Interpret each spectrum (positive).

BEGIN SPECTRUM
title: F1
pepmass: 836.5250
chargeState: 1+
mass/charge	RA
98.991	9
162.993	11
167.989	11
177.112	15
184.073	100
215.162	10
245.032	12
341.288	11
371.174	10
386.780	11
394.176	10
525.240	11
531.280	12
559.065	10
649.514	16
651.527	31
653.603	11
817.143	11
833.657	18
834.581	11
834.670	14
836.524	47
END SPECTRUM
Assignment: Formula only (level 4): ion C49H75NO8P+; adduct uncertain. Elutes at 499 s.
Peaks: 184.073 C5H15NO4P+; 245.032 C12H7NO5+•; 394.176 C20H29NO5P+; 525.240 C30H38O6P+; 836.524 C49H75NO8P+ precursor

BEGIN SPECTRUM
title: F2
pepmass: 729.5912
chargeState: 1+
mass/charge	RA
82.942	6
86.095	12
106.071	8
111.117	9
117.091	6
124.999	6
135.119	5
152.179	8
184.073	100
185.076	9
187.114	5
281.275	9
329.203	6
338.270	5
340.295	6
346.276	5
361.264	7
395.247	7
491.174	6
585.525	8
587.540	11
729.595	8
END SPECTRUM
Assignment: Level 3: SM 36:2;O2 | C41H81N2O6P | [M+H]+. Elutes at 524 s.
Peaks: 111.117 C8H15+; 117.091 C6H13O2+; 124.999 C4HN2O3+; 184.073 C5H15NO4P+; 338.270 C20H36NO3+; 346.276 C22H36NO2+; 729.595 C41H82N2O6P+ precursor

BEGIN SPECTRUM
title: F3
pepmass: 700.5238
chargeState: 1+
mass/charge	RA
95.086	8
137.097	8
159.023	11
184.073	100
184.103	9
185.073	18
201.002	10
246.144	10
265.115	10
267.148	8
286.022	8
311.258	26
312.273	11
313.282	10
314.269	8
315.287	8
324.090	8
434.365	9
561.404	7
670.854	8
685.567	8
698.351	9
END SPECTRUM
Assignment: Level 4: C39H75NO7P+. Elutes at 531 s.
Peaks: 95.086 C7H11+; 137.097 C9H13O+; 184.073 C5H15NO4P+; 311.258 C19H35O3+; 314.269 C18H36NO3+; 434.365 C27H48NO3+

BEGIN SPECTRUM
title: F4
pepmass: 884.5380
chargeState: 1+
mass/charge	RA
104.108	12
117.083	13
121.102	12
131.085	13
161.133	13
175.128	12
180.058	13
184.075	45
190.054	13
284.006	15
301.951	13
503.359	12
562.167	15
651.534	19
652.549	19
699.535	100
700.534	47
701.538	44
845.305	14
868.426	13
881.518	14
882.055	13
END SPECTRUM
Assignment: phosphatidylserine; PS 44:10; C50H78NO10P; [M+H]+. Elutes at 545 s.
Peaks: 131.085 C10H11+; 161.133 C12H17+; 284.006 C11H9O7P+•

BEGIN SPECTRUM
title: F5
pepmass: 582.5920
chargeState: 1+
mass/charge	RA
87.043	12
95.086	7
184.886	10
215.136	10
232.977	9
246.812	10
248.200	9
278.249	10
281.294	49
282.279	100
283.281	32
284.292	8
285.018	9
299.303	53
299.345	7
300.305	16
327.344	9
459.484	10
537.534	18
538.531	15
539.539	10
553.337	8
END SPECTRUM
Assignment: Ion formula C36H76N3O2+; adduct and structure open. This ion alone may not settle the call. Elutes at 642 s.
Peaks: 95.086 C7H11+; 248.200 C16H26NO+; 278.249 C18H32NO+; 281.294 C18H37N2+; 282.279 C18H36NO+; 537.534 C34H69N2O2+; 538.531 C33H68N3O2+

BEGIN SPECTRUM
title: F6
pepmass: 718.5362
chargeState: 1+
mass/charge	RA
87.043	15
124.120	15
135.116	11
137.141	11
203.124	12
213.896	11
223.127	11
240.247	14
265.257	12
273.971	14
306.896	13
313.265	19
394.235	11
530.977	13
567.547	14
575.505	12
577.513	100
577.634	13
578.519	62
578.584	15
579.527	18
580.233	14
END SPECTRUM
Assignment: Ion formula C39H77NO8P+; adduct and structure open. Likely class: Glycerophospholipids. Elutes at 797 s.
Peaks: 87.043 C4H7O2+; 135.116 C10H15+; 394.235 C18H37NO6P+; 575.505 C37H67O4+; 578.584 C38H76NO2+

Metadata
Source: Mus musculus
Acquired on: maXis
Extract: methanol-water (1:1)
Health: healthy
Sex: female
Method: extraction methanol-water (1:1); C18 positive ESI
Genotype: germ free
Dataset: 3D Germ Free and Specific Pathogen Free Mice
